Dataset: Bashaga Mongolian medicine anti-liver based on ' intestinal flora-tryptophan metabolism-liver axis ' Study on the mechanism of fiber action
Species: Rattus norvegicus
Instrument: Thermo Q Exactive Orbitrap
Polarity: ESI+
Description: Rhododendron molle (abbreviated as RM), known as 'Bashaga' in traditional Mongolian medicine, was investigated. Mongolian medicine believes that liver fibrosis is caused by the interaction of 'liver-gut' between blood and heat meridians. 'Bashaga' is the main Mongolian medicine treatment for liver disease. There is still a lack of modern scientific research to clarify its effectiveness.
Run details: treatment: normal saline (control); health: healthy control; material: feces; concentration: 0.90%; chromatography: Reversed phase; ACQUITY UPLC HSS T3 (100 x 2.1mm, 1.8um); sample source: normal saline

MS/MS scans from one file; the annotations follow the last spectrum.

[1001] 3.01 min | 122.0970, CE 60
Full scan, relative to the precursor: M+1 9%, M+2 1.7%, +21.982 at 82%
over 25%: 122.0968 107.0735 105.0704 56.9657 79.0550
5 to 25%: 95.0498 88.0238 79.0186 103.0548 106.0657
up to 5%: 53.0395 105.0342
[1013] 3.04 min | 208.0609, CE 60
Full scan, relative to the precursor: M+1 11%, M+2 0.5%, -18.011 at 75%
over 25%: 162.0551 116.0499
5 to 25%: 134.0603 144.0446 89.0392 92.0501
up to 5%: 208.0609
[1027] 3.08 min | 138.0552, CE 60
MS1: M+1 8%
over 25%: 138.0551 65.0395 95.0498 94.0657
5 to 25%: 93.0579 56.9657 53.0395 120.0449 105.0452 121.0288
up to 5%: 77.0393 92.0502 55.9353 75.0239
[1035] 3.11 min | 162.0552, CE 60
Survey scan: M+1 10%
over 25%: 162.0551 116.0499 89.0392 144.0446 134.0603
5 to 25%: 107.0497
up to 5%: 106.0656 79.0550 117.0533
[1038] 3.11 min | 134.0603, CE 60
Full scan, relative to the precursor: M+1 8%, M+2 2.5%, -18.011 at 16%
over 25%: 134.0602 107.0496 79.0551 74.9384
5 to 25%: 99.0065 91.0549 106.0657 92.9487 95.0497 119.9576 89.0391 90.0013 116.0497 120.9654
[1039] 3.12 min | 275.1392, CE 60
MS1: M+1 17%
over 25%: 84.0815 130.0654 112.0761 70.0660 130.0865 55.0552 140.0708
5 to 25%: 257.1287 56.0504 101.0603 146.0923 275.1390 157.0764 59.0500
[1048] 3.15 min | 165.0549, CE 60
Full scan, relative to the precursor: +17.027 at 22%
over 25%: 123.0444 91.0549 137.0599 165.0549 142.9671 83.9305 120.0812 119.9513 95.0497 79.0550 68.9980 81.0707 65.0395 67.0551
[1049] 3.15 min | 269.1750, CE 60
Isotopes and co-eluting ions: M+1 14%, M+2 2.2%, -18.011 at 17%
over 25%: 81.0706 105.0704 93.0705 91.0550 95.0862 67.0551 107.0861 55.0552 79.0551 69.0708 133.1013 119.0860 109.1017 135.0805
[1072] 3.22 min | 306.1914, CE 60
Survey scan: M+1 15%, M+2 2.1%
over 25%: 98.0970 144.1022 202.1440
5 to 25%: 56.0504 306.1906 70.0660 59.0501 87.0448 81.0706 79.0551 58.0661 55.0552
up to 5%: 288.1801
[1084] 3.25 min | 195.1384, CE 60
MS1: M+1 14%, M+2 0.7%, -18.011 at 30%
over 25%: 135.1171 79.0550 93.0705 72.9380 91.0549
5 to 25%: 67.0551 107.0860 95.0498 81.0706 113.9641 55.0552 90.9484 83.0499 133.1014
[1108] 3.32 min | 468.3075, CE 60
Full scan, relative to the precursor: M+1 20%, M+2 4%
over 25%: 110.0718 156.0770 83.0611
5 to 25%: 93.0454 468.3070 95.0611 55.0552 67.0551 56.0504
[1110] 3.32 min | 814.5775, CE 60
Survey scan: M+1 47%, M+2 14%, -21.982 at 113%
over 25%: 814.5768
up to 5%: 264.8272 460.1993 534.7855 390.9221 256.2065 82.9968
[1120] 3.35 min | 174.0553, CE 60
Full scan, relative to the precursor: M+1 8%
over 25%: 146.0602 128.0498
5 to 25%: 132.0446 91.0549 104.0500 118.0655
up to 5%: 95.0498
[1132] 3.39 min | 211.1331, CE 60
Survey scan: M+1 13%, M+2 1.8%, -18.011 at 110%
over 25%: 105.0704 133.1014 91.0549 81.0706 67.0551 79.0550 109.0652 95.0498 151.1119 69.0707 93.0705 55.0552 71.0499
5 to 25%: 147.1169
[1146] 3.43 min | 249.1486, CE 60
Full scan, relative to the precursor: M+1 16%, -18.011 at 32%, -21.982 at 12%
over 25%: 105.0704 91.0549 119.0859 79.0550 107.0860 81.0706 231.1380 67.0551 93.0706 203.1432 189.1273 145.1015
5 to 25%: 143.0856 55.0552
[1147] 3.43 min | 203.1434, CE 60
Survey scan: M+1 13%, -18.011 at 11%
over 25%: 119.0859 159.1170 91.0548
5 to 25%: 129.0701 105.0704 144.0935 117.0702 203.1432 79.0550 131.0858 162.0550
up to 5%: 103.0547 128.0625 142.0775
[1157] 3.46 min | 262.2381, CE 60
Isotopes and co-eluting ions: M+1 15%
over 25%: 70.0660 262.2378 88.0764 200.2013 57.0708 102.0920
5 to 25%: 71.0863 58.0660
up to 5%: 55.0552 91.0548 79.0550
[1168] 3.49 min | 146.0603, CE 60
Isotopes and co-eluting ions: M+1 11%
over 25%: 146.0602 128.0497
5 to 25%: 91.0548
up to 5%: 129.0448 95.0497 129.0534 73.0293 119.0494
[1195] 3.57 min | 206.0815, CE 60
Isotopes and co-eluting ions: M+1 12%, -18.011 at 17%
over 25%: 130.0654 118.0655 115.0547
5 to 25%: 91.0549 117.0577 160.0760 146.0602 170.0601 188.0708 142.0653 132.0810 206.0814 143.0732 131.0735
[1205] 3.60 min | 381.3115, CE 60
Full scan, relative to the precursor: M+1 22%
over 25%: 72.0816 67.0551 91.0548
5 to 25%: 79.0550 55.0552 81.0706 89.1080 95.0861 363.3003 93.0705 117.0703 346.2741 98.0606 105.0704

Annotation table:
1001 (122.0970): Ion C8H12N+, likely [M+H]+ of C8H11N; structure open. Class: Benzene and substituted derivatives.
Fragment ions: 122.0968: C8H12N+ precursor | 107.0735: C7H9N+• | 106.0657: C7H8N+ (loss of CH4) | 105.0704: C8H9+ (loss of NH3) | 79.0550: C6H7+ (loss of C2H5N) | 53.0395: C4H5+ (loss of C4H7N)
Candidates for C8H11N [M+H]+, with the chance of each: 2,5-Xylidine, Cc1ccc(C)c(N)c1: 29% | 2,3-Xylidine, Cc1cccc(N)c1C: 11% | 2,6-Xylidine, Cc1cccc(C)c1N: 8% | 3,5-Xylidine, Cc1cc(C)cc(N)c1: 6% | 2,4-Dimethylaniline, Cc1ccc(N)c(C)c1: 5% | other: 41%
1013 (208.0609): Ion C10H10NO4+, likely [M+H]+ of C10H9NO4; structure open. Confidence 0.99.
Fragment ions: 208.0609: C10H10NO4+ precursor | 162.0551: C9H8NO2+ (loss of CH2O2) | 144.0446: C9H6NO+ (loss of CH2O2 + H2O) | 134.0603: C8H8NO+ (loss of C2H2O3) | 116.0499: C8H6N+ (loss of C2H4O4) | 92.0501: C6H6N+ | 89.0392: C7H5+
Candidates for C10H9NO4 [M+H]+, with the chance of each: 2-(7-hydroxy-2-oxo-1,3-dihydroindol-3-yl)acetic acid, O=C(O)CC1C(=O)Nc2c(O)cccc21: 14% | 2-(6-hydroxy-2-oxo-1,3-dihydroindol-3-yl)acetic acid, O=C(O)CC1C(=O)Nc2cc(O)ccc21: 5% | 2-(5-hydroxy-2-oxo-1,3-dihydroindol-3-yl)acetic acid, O=C(O)CC1C(=O)Nc2ccc(O)cc21 (in silico): 3% | other: 78%
1027 (138.0552): Composition C7H8NO2+; not identified further.
Fragment ions: 138.0551: C7H8NO2+ precursor | 121.0288: C7H5O2+ (loss of NH3) | 120.0449: C7H6NO+ (loss of H2O) | 95.0498: C6H7O+ (loss of HNCO) | 94.0657: C6H8N+ (loss of CO2) | 93.0579: C6H7N+• | 92.0502: C6H6N+ (loss of CH2O2) | 77.0393: C6H5+ (loss of CH3NO2) | 65.0395: C5H5+ (loss of C2H3NO2) | 53.0395: C4H5+ (loss of C3H3NO2)
1035 (162.0552): Composition C9H8NO2+; not identified further. Possibly formed in the source. Confidence 1.00.
Fragment ions: 162.0551: C9H8NO2+ precursor | 144.0446: C9H6NO+ (loss of H2O) | 134.0603: C8H8NO+ (loss of CO) | 116.0499: C8H6N+ (loss of CH2O2) | 107.0497: C7H7O+ (loss of C2HNO) | 106.0656: C7H8N+ (loss of C2O2) | 89.0392: C7H5+ (loss of C2H3NO2) | 79.0550: C6H7+ (loss of C3HNO2)
1038 (134.0603): Composition C8H8NO+; not identified further. Confidence 0.93.
Fragment ions: 134.0602: C8H8NO+ precursor | 116.0497: C8H6N+ (loss of H2O) | 107.0496: C7H7O+ (loss of HCN) | 106.0657: C7H8N+ (loss of CO) | 95.0497: C6H7O+ (loss of C2HN) | 91.0549: C7H7+ (loss of HNCO) | 89.0391: C7H5+ (loss of CH3NO) | 79.0551: C6H7+ (loss of C2HNO)
Candidates, with the chance of each: 1,2,3,6-Tetrahydrophthalimide, O=C1NC(=O)C2CC=CCC12 as [M+H-H2O]+: 6% | Mandelonitrile, N#CC(O)c1ccccc1 as [M+H]+: 6% | other: 88%
1039 (275.1392): Ion C15H19N2O3+, likely [M+H]+ of C15H18N2O3; structure open. Class: Indoles and derivatives. Confidence 0.98.
Fragment ions: 275.1390: C15H19N2O3+ precursor | 157.0764: C10H9N2+ | 140.0708: C7H10NO2+ | 130.0865: C6H12NO2+ | 130.0654: C9H8N+ | 112.0761: C6H10NO+ | 101.0603: C5H9O2+ | 84.0815: C5H10N+ | 70.0660: C4H8N+ | 59.0500: C3H7O+ | 56.0504: C3H6N+ | 55.0552: C4H7+
Candidates for C15H18N2O3 [M+H]+, with the chance of each: O=C(O)CCCCNCC(=O)c1c[nH]c2ccccc12 (in silico): 22% | other: 78%
1048 (165.0549): Precursor ion composition C9H9O3+; no structure assigned.
Fragment ions: 165.0549: C9H9O3+ precursor | 137.0599: C8H9O2+ (loss of CO) | 123.0444: C7H7O2+ (loss of C2H2O) | 95.0497: C6H7O+ (loss of C3H2O2) | 91.0549: C7H7+ (loss of C2H2O3) | 81.0707: C6H9+ (loss of C3O3) | 79.0550: C6H7+ (loss of C3H2O3) | 68.9980: C3HO2+ (loss of C6H8O) | 67.0551: C5H7+ (loss of C4H2O3) | 65.0395: C5H5+
1049 (269.1750): Composition C15H25O4+; not identified further.
Fragment ions: 135.0805: C9H11O+ | 133.1013: C10H13+ | 119.0860: C9H11+ | 109.1017: C8H13+ | 107.0861: C8H11+ | 105.0704: C8H9+ | 95.0862: C7H11+ | 93.0705: C7H9+ | 91.0550: C7H7+ | 81.0706: C6H9+ | 79.0551: C6H7+ | 69.0708: C5H9+ | 67.0551: C5H7+ | 55.0552: C4H7+
1072 (306.1914): Ion C14H28NO6+, likely [M+H]+ of C14H27NO6; structure open. Confidence 0.92.
Fragment ions: 306.1906: C14H28NO6+ precursor | 202.1440: C10H20NO3+ | 144.1022: C7H14NO2+ | 98.0970: C6H12N+ | 87.0448: C4H7O2+ | 81.0706: C6H9+ | 79.0551: C6H7+ | 70.0660: C4H8N+ | 59.0501: C3H7O+ | 58.0661: C3H8N+ | 56.0504: C3H6N+ | 55.0552: C4H7+
1084 (195.1384): Composition C12H19O2+; not identified further.
Fragment ions: 135.1171: C10H15+ (loss of C2H4O2) | 133.1014: C10H13+ (loss of C2H6O2) | 107.0860: C8H11+ (loss of C4H8O2) | 95.0498: C6H7O+ | 93.0705: C7H9+ | 91.0549: C7H7+ | 83.0499: C5H7O+ | 81.0706: C6H9+ | 79.0550: C6H7+ | 67.0551: C5H7+ | 55.0552: C4H7+
1108 (468.3075): Composition C24H42N3O6+; not identified further. Class: Carboxylic acids and derivatives.
Fragment ions: 468.3070: C24H42N3O6+ precursor | 156.0770: C6H10N3O2+ | 110.0718: C5H8N3+ | 95.0611: C5H7N2+ | 93.0454: C5H5N2+ | 83.0611: C4H7N2+ | 67.0551: C5H7+ | 56.0504: C3H6N+ | 55.0552: C4H7+
1110 (814.5775): Not annotated.
1120 (174.0553): Composition C10H8NO2+; not identified further. Class: Indoles and derivatives. Confidence 1.00.
Fragment ions: 146.0602: C9H8NO+ (loss of CO) | 132.0446: C8H6NO+ (loss of C2H2O) | 128.0498: C9H6N+ (loss of CH2O2) | 118.0655: C8H8N+ (loss of C2O2) | 104.0500: C7H6N+ (loss of C3H2O2) | 91.0549: C7H7+ (loss of C3HNO2)
Candidates for C10H9NO3 [M+H-H2O]+, with the chance of each: (2-oxo-2,3-dihydro-1H-indol-3-yl)acetic acid, O=C(O)CC1C(O)=Nc2ccccc21: 30% | other: 70%
1132 (211.1331): [M+H]+ of Jasmonic acid (C12H18O3); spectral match. CCC=CCC1C(=O)CCC1CC(=O)O.
Fragment ions: 151.1119: C10H15O+ (loss of C2H4O2) | 147.1169: C11H15+ (loss of CH2O2 + H2O) | 133.1014: C10H13+ (loss of C2H6O3) | 109.0652: C7H9O+ | 105.0704: C8H9+ | 95.0498: C6H7O+ | 93.0705: C7H9+ | 91.0549: C7H7+ | 81.0706: C6H9+ | 79.0550: C6H7+ | 71.0499: C4H7O+ | 69.0707: C5H9+ | 67.0551: C5H7+ | 55.0552: C4H7+
1146 (249.1486): Composition C15H21O3+; not identified further.
Fragment ions: 145.1015: C11H13+ | 143.0856: C11H11+ | 119.0859: C9H11+ | 107.0860: C8H11+ | 105.0704: C8H9+ | 93.0706: C7H9+ | 91.0549: C7H7+ | 81.0706: C6H9+ | 79.0550: C6H7+ | 67.0551: C5H7+ | 55.0552: C4H7+
1147 (203.1434): Composition C14H19O+; not identified further. Confidence 0.99.
Fragment ions: 203.1432: C14H19O+ precursor | 159.1170: C12H15+ (loss of C2H4O) | 144.0935: C11H12+• | 131.0858: C10H11+ (loss of C4H8O) | 129.0701: C10H9+ (loss of C4H10O) | 119.0859: C9H11+ (loss of C5H8O) | 117.0702: C9H9+ (loss of C5H10O) | 105.0704: C8H9+ (loss of C6H10O) | 103.0547: C8H7+ | 91.0548: C7H7+ | 79.0550: C6H7+
1157 (262.2381): Composition C14H32NO3+; not identified further. Class: Organonitrogen compounds. Confidence 1.00.
Fragment ions: 262.2378: C14H32NO3+ precursor | 200.2013: C12H26NO+ (loss of C2H6O2) | 102.0920: C5H12NO+ | 91.0548: C7H7+ | 88.0764: C4H10NO+ | 79.0550: C6H7+ | 71.0863: C5H11+ | 70.0660: C4H8N+ | 58.0660: C3H8N+ | 57.0708: C4H9+ | 55.0552: C4H7+
1168 (146.0603): Composition C9H8NO+; not identified further. Class: Isoquinolines and derivatives.
Fragment ions: 146.0602: C9H8NO+ precursor | 128.0497: C9H6N+ (loss of H2O) | 119.0494: C8H7O+ (loss of HCN) | 91.0548: C7H7+ (loss of C2HNO)
1195 (206.0815): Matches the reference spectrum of Indolelactic acid. Formula C11H11NO3, ion [M+H]+, structure O=C(O)C(O)Cc1c[nH]c2ccccc12. No standard was run, so an isomer is possible.
Fragment ions: 206.0814: C11H12NO3+ precursor | 188.0708: C11H10NO2+ (loss of H2O) | 170.0601: C11H8NO+ (loss of 2 H2O) | 160.0760: C10H10NO+ (loss of CH2O2) | 146.0602: C9H8NO+ (loss of C2H4O2) | 143.0732: C10H9N+• | 142.0653: C10H8N+ (loss of CH2O2 + H2O) | 132.0810: C9H10N+ (loss of C2H2O3) | 130.0654: C9H8N+ indolylmethyl (quinolinium) | 118.0655: C8H8N+ (loss of C3H4O3) | 117.0577: C8H7N+• | 115.0547: C9H7+ (loss of C2H5NO3) | 91.0549: C7H7+
1205 (381.3115): Ion C22H41N2O3+, likely [M+H]+ of C22H40N2O3; structure open.
Fragment ions: 117.0703: C9H9+ | 105.0704: C8H9+ | 98.0606: C5H8NO+ | 95.0861: C7H11+ | 93.0705: C7H9+ | 91.0548: C7H7+ | 89.1080: C4H13N2+ | 81.0706: C6H9+ | 79.0550: C6H7+ | 72.0816: C4H10N+ | 67.0551: C5H7+ | 55.0552: C4H7+
